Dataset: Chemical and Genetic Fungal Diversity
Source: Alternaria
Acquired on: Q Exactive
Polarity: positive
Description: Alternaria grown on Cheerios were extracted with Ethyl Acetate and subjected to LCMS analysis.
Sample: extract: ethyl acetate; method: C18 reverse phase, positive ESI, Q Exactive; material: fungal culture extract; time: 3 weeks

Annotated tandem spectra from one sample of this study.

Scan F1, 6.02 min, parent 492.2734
# ++++, 50-100%
107.049 [C7H7O+] 475.247 [C30H35O5+ (NH3 lost)]
# +++, 20-50%
492.274 [precursor]
# ++, 5-20%
120.081 [C8H10N+] 145.065 [C10H9O+] 149.059 [C9H9O2+] 191.070 [C11H11O3+] 217.049 [C12H9O4+] 229.195 [C17H25+] 241.195 [C18H25+] 257.190 [C18H25O+] 351.195 [C23H27O3+] 429.241 [C29H33O3+ (CH5NO2 lost)] 457.236 [C30H33O4+ (H2O + NH3 lost)] 476.250
# +, 0-5%
72.081 108.052 109.101 119.085 [C9H11+] 147.117 [C11H15+] 173.132 185.132 187.148 189.054 211.075 219.149 227.179 239.179 247.144 255.174 267.174 279.174 285.185 307.169 323.199 474.264
Best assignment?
Ion formula C30H38NO5+; adduct and structure open.

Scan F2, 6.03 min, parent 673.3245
# ++++, 50-100%
399.133 417.144 645.331 [C34H42FN8O4+ (CO lost)] 655.315 [C35H40FN8O4+ (H2O lost)] 673.324 [precursor]
# +++, 20-50%
214.086 [C13H12NO2+] 656.318
# ++, 5-20%
119.085 [C9H11+] 238.086 [C15H12NO2+] 265.097 [C16H13N2O2+] 284.091 [C16H14NO4+] 309.086 [C17H13N2O4+] 310.093 354.136 398.126 400.138 418.147 627.320 [C34H40FN8O3+ (CH2O2 lost)] 628.323 646.334
# +, 0-5%
107.049 177.088 [C7H9N6+] 207.099 213.078 [C8H10FN4O2+] 254.105 [C10H13FN5O2+] 282.099 414.242
Identity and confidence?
Ion C35H42FN8O5+; neutral C35H41FN8O5, RDBE 19; structure open.

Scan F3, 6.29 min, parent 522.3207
# ++++, 50-100%
107.049 [C7H7O+]
# +++, 20-50%
168.102 [C9H14NO2+] 184.073 [C9H12O4+•] 504.311 [C32H42NO4+ (H2O lost)]
# ++, 5-20%
95.085 [C7H11+] 104.107 [C5H14NO+] 107.085 [C8H11+] 108.052 109.101 [C8H13+] 119.085 [C9H11+] 121.101 123.080 [C8H11O+] 133.065 [C9H9O+] 133.101 [C10H13+] 145.101 [C11H13+] 147.117 [C11H15+] 157.101 [C12H13+] 159.116 [C12H15+] 171.117 [C13H15+] 173.132 [C13H17+] 177.088 183.117 [C14H15+] 187.148 [C14H19+] 213.164 [C16H21+] 218.081 [C12H12NO3+] 227.179 [C17H23+] 229.195 [C17H25+] 253.195 [C19H25+] 255.174 [C18H23O+] 257.190 [C18H25O+] 271.206 [C19H27O+] 295.205 [C21H27O+] 313.216 [C21H29O2+] 355.226 [C23H31O3+] 383.182 481.292
Identity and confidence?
Ion formula C32H44NO5+; adduct and structure open.

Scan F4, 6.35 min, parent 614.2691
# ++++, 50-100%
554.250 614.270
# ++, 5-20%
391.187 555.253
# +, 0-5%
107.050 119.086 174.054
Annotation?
Unknown.

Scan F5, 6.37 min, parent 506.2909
# ++++, 50-100%
107.049 [C7H7O+] 488.279 [C31H38NO4+ (H2O lost)]
# +++, 20-50%
293.190 [C21H25O+] 309.221 [C22H29O+] 443.257 [C30H35O3+ (CH5NO2 lost)] 471.252 [C31H35O4+ (H2O + NH3 lost)] 489.278
# ++, 5-20%
95.085 [C7H11+] 107.085 [C8H11+] 109.101 [C8H13+] 119.085 [C9H11+] 121.101 140.034 [C6H6NO3+] 145.101 [C11H13+] 147.117 [C11H15+] 149.059 [C9H9O2+] 159.117 [C12H15+] 173.132 [C13H17+] 187.148 [C14H19+] 239.179 [C18H23+] 241.195 [C18H25+] 255.210 [C19H27+] 291.210 [C22H27+] 307.205 [C22H27O+] 318.112 [C20H16NO3+] 319.203 320.212 321.220 [C23H29O+] 332.128 [C21H18NO3+] 415.262 [C29H35O2+ (C2H5NO3 lost)] 425.247 [C30H33O2+ (CH7NO3 lost)] 427.263 [C30H35O2+ (CH5NO3 lost)] 442.273 [C30H36NO2+ (CH2O2 + H2O lost)] 444.258 470.268 [C31H36NO3+ (2 H2O lost)] 472.255
Which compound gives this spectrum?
Ion C31H40NO5+, likely [M+H]+ of C31H39NO5; structure open.
Possible structures for C31H39NO5 [M+H]+ (probability): Pyrrospirone A, CC1=CC2C(O)CC34CC(O)(Cc5ccc(cc5)OC5C(C2C3=O)C1C1(C)CC(C)CC(C)C51)N=C4O (32%); other (68%)

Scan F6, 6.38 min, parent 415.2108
# ++++, 50-100%
193.086 [C11H13O3+] 261.148 [C16H21O3+]
# +++, 20-50%
119.085 [C9H11+] 151.039 [C8H7O3+] 397.200 [C24H29O5+ (H2O lost)]
# ++, 5-20%
95.049 [C6H7O+] 181.086 [C10H13O3+] 207.101 [C12H15O3+] 262.152 355.190 [C22H27O4+ (C2H4O2 lost)] 415.209 [precursor]
# +, 0-5%
81.070 95.085 107.049 111.044 139.075 153.054 [C8H9O3+] 155.070 175.111 194.089 200.092 217.122 219.101 [C13H15O3+] 221.117 235.132 259.133 285.112 287.164 299.163 [C19H23O3+] 398.204 398.268
Identity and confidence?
Ion formula C24H31O6+; adduct and structure open.

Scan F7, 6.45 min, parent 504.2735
# ++++, 50-100%
325.216 [C22H29O2+]
# +++, 20-50%
107.049 [C7H7O+] 255.210 [C19H27+] 459.251 [C30H35O4+ (CH3NO lost)] 463.282
# ++, 5-20%
69.071 95.087 107.085 [C8H11+] 109.101 [C8H13+] 119.085 [C9H11+] 121.101 133.065 [C9H9O+] 133.101 [C10H13+] 145.065 [C10H9O+] 145.101 [C11H13+] 147.117 [C11H15+] 157.101 [C12H13+] 159.117 [C12H15+] 161.060 [C10H9O2+] 171.117 [C13H15+] 187.039 [C11H7O3+] 189.055 [C11H9O3+] 206.081 [C11H12NO3+] 215.034 [C12H7O4+] 227.179 [C17H23+] 229.195 [C17H25+] 235.096 [C13H15O4+] 253.195 [C19H25+] 299.200 [C20H27O2+] 307.205 [C22H27O+] 326.219 431.257 [C29H35O3+ (C2H3NO2 lost)] 460.255 486.266 487.248 [C31H35O5+ (NH3 lost)] 504.276 [precursor]
What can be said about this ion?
Level 4: C31H38NO5+.

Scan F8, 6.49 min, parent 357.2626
# ++++, 50-100%
81.070 [C6H9+] 95.085 [C7H11+] 279.231 [C18H31O2+ (C2H6O3 lost)] 297.242 [C18H33O3+ (C2H4O2 lost)] 357.261 [precursor]
# +++, 20-50%
67.054 [C5H7+] 69.070 [C5H9+] 83.085 [C6H11+] 107.085 [C8H11+] 109.101 [C8H13+] 121.101 123.117 [C9H15+] 135.117 [C10H15+] 261.221 [C18H29O+ (C2H8O4 lost)]
# ++, 5-20%
55.054 [C4H7+] 57.070 [C4H9+] 79.054 [C6H7+] 93.070 [C7H9+] 97.065 [C6H9O+] 97.101 [C7H13+] 119.085 [C9H11+] 133.101 [C10H13+] 137.132 [C10H17+] 139.112 [C9H15O+] 145.101 [C11H13+] 147.117 [C11H15+] 149.132 [C11H17+] 161.132 [C12H17+] 163.148 [C12H19+] 243.211 [C18H27+] 247.242 [C18H31+] 265.252 [C18H33O+ (C2H4O4 lost)] 280.235 298.245 321.243 [C20H33O3+ (2 H2O lost)] 339.290
Best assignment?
Ion formula C20H37O5+; adduct and structure open.

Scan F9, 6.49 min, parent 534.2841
# ++++, 50-100%
107.049 [C7H7O+] 516.274 [C32H38NO5+ (H2O lost)]
# +++, 20-50%
227.179 [C17H23+] 410.232 [C25H32NO4+] 499.247 [C32H35O5+ (H2O + NH3 lost)] 517.265
# ++, 5-20%
81.070 [C6H9+] 95.085 [C7H11+] 107.086 [C8H11+] 109.101 [C8H13+] 119.085 [C9H11+] 121.101 123.117 [C9H15+] 126.018 [C5H4NO3+] 147.044 [C9H7O2+] 147.117 [C11H15+] 157.101 [C12H13+] 159.117 [C12H15+] 171.117 [C13H15+] 173.132 [C13H17+] 175.111 [C12H15O+] 225.163 [C17H21+] 229.195 [C17H25+] 233.044 [C12H9O5+] 255.173 [C18H23O+] 283.205 [C20H27O+] 285.221 [C20H29O+] 309.184 [C21H25O2+] 311.200 [C21H27O2+] 365.210 [C24H29O3+] 393.204 411.232 [C29H31O2+] 457.236 [C30H33O4+ (C2H7NO2 lost)] 471.252 [C31H35O4+ (CH5NO2 lost)] 481.236 [C32H33O4+ (2 H2O + NH3 lost)] 498.263 [C32H36NO4+ (2 H2O lost)]
Annotation?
Ion formula C32H40NO6+; adduct and structure open.

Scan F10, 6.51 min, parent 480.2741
# ++++, 50-100%
107.049 [C7H7O+] 480.276 [precursor]
# +++, 20-50%
229.195 [C17H25+] 255.174 [C18H23O+] 339.289 445.237 [C29H33O4+ (H2O + NH3 lost)] 462.263 [C29H36NO4+ (H2O lost)]
# ++, 5-20%
69.070 [C5H9+] 81.070 [C6H9+] 83.085 [C6H11+] 95.085 [C7H11+] 107.085 [C8H11+] 109.101 [C8H13+] 119.085 [C9H11+] 121.101 144.102 [C7H14NO2+] 145.065 [C10H9O+] 147.117 [C11H15+] 149.060 [C9H9O2+] 157.101 [C12H13+] 159.117 [C12H15+] 171.117 [C13H15+] 171.138 [C10H19O2+] 173.133 [C13H17+] 175.148 [C13H19+] 191.070 [C11H11O3+] 227.179 [C17H23+] 237.164 [C18H21+] 253.159 [C18H21O+] 273.185 [C18H25O2+] 291.174 [C21H23O+] 308.294 426.242 [C29H32NO2+ (3 H2O lost)] 444.254 [C29H34NO3+ (2 H2O lost)] 446.240 463.246 [C29H35O5+ (NH3 lost)]
What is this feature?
Ion formula C29H38NO5+; adduct and structure open.

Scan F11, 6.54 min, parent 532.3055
# ++++, 50-100%
107.049 [C7H7O+] 515.279 [C33H39O5+ (NH3 lost)] 532.308 [precursor]
# +++, 20-50%
119.085 [C9H11+] 133.101 [C10H13+] 281.226 [C21H29+]
# ++, 5-20%
81.070 [C6H9+] 95.085 [C7H11+] 105.070 [C8H9+] 107.085 [C8H11+] 109.101 [C8H13+] 121.101 133.065 [C9H9O+] 135.117 [C10H15+] 145.101 [C11H13+] 147.117 [C11H15+] 149.059 [C9H9O2+] 157.101 [C12H13+] 159.117 [C12H15+] 161.132 [C12H17+] 171.117 [C13H15+] 173.132 [C13H17+] 183.117 [C14H15+] 185.132 [C14H17+] 187.148 [C14H19+] 191.070 [C11H11O3+] 199.148 [C15H19+] 213.163 [C16H21+] 215.179 [C16H23+] 225.163 [C17H21+] 227.179 [C17H23+] 241.158 [C17H21O+] 307.205 [C22H27O+] 497.268 [C33H37O4+ (H2O + NH3 lost)] 514.287 516.282
What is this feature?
Ion formula C33H42NO5+; adduct and structure open.

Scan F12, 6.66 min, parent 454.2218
# ++++, 50-100%
175.148 [C13H19+]
# +++, 20-50%
217.158 [C15H21O+]
# ++, 5-20%
69.070 [C5H9+] 81.070 [C6H9+] 95.085 [C7H11+] 105.070 [C8H9+] 107.085 [C8H11+] 109.101 [C8H13+] 119.085 [C9H11+] 133.101 [C10H13+] 138.091 [C8H12NO+] 147.117 [C11H15+] 176.151 436.209
# +, 0-5%
83.085 [C6H11+] 85.065 93.070 94.065 107.049 [C7H7O+] 121.101 123.117 126.091 [C7H12NO+] 139.039 [C7H7O3+] 156.102 159.117 173.132 [C13H17+] 175.039 189.163 199.148 203.107 264.050 388.321 418.199 418.330 436.338 437.225
Best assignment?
Ion formula C26H32NO6+; adduct and structure open.

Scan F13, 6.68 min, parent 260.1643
# ++++, 50-100%
242.154 [C16H20NO+ (H2O lost)]
# +++, 20-50%
69.070 [C5H9+] 132.044 [C8H6NO+] 158.060 [C10H8NO+] 260.164 [precursor]
# ++, 5-20%
55.055 [C4H7+] 130.065 [C9H8N+] 146.060 [C9H8NO+] 150.055 [C8H8NO2+] 160.076 [C10H10NO+] 172.075 [C11H10NO+ (C5H12O lost)] 214.159 [C15H20N+ (CH2O2 lost)] 224.143 [C16H18N+ (2 H2O lost)] 243.157
# +, 0-5%
67.054 81.070 93.070 95.085 [C7H11+] 144.081 168.081 177.091 186.091 189.127 193.086 205.086 219.174
Annotation?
Ion formula C16H22NO2+; adduct and structure open.

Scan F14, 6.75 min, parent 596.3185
# ++++, 50-100%
135.080 [C9H11O+] 173.096 [C12H13O+]
# +++, 20-50%
107.049 [C7H7O+] 132.044 [C8H6NO+] 150.055 [C8H8NO2+] 176.070 [C10H10NO2+] 309.206 [C18H29O4+] 310.143 [C19H20NO3+] 578.310 [C34H44NO7+ (H2O lost)]
# ++, 5-20%
101.060 [C5H9O2+] 101.096 [C6H13O+] 119.085 [C9H11+] 120.044 [C7H6NO+] 132.081 [C9H10N+] 133.101 [C10H13+] 136.084 147.117 [C11H15+] 148.075 [C9H10NO+] 152.070 [C8H10NO2+] 158.060 [C10H8NO+] 174.099 175.111 [C12H15O+] 177.088 189.091 [C12H13O2+] 191.106 [C12H15O2+] 194.081 [C10H12NO3+] 207.099 227.180 [C17H23+] 253.142 292.133 [C19H18NO2+] 305.154 [C21H21O2+] 327.159 [C20H23O4+] 328.156 522.249 [C30H36NO7+ (C4H10O lost)] 556.265 579.313
Annotation?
Ion C34H46NO8+, likely [M+H]+ of C34H45NO8; structure open.

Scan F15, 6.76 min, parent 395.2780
# ++++, 50-100%
117.054 [C5H9O3+] 261.221 [C18H29O+]
# +++, 20-50%
57.034 [C3H5O+] 67.054 [C5H7+] 69.070 [C5H9+] 81.070 [C6H9+] 93.070 [C7H9+] 95.085 [C7H11+] 107.085 [C8H11+] 121.101 135.117 [C10H15+] 149.132 [C11H17+] 243.210 [C18H27+] 395.278 [precursor]
# ++, 5-20%
57.070 [C4H9+] 79.054 [C6H7+] 83.085 [C6H11+] 91.054 [C7H7+] 105.070 [C8H9+] 109.101 [C8H13+] 116.071 119.085 [C9H11+] 123.117 [C9H15+] 131.085 [C10H11+] 133.101 [C10H13+] 145.101 [C11H13+] 147.117 [C11H15+] 159.117 [C12H15+] 161.132 [C12H17+] 163.148 [C12H19+] 173.132 [C13H17+] 187.148 [C14H19+] 233.226 [C17H29+] 262.225 335.257 [C21H35O3+ (C2H4O2 lost)] 377.269 [C23H37O4+ (H2O lost)]
Which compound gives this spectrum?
Ion formula C23H39O5+; adduct and structure open. Likely class: Glycerolipids.

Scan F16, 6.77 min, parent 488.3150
# ++++, 50-100%
152.070 [C8H10NO2+]
# +++, 20-50%
107.049 [C7H7O+] 337.252 [C24H33O+]
# ++, 5-20%
81.070 [C6H9+] 95.085 [C7H11+] 107.085 [C8H11+] 109.101 [C8H13+] 119.085 [C9H11+] 121.101 133.101 [C10H13+] 145.101 [C11H13+] 147.117 [C11H15+] 161.096 [C11H13O+] 171.117 [C13H15+] 175.148 [C13H19+] 219.174 [C15H23O+] 313.216 [C21H29O2+] 314.219 319.241 [C24H31+] 338.255 341.211 [C22H29O3+] 409.273 [C27H37O3+ (C5H5N lost)] 410.276 411.289 [C27H39O3+ (C5H3N lost)] 443.294 [C31H39O2+ (CH3NO lost)] 488.315 [precursor]
# +, 0-5%
93.070 [C7H9+] 105.070 [C8H9+] 123.117 [C9H15+] 153.074 173.132 [C13H17+] 177.088 177.164 [C13H21+] 203.179 241.195 [C18H25+] 470.302
Identity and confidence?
Tentative composition C32H42NO3+.

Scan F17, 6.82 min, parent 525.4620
# ++++, 50-100%
60.045 [C2H6NO+] 271.238 [C15H31N2O2+] 525.462 [precursor]
# +++, 20-50%
107.049 [C7H7O+] 254.211 [C15H28NO2+]
# ++, 5-20%
67.054 [C5H7+] 69.070 [C5H9+] 74.060 [C3H8NO+] 81.070 [C6H9+] 83.085 [C6H11+] 93.070 [C7H9+] 95.085 [C7H11+] 107.085 [C8H11+] 109.101 [C8H13+] 119.085 [C9H11+] 121.101 133.101 [C10H13+] 147.117 [C11H15+] 171.116 [C13H15+] 173.096 [C12H13O+] 173.132 [C13H17+] 210.185 [C13H24NO+] 227.179 [C17H23+] 229.227 [C13H29N2O+] 253.227 [C15H29N2O+] 255.174 [C18H23O+] 272.241 280.263 [C18H34NO+] 298.274 [C18H36NO2+] 316.284 [C18H38NO3+] 339.195 393.315 489.441 [C31H57N2O2+ (2 H2O lost)] 507.451 [C31H59N2O3+ (H2O lost)] 508.285
# +, 0-5%
175.148 [C13H19+]
What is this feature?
Tentative composition C31H61N2O4+.

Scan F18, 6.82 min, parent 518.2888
# ++++, 50-100%
107.049 [C7H7O+]
# +++, 20-50%
119.085 [C9H11+] 135.080 [C9H11O+] 227.179 [C17H23+] 229.195 [C17H25+] 255.174 [C18H23O+] 285.185 [C19H25O2+] 500.278 [C32H38NO4+ (H2O lost)] 501.263 [C32H37O5+ (NH3 lost)]
# ++, 5-20%
95.085 [C7H11+] 107.085 [C8H11+] 109.101 [C8H13+] 121.101 123.117 [C9H15+] 145.065 [C10H9O+] 147.117 [C11H15+] 149.060 [C9H9O2+] 157.101 [C12H13+] 159.117 [C12H15+] 171.117 [C13H15+] 173.132 [C13H17+] 175.111 [C12H15O+] 187.148 [C14H19+] 191.070 [C11H11O3+] 209.117 [C12H17O3+] 216.102 [C13H14NO2+] 225.163 [C17H21+] 251.163 [C15H23O3+] 267.210 [C20H27+] 285.220 [C20H29O+] 335.236 [C24H31O+] 457.272 [C31H37O3+ (CH3NO2 lost)] 482.267 [C32H36NO3+ (2 H2O lost)] 483.252 [C32H35O4+ (H2O + NH3 lost)] 502.265 518.290 [precursor]
Which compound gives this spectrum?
Tentative composition C32H40NO5+.
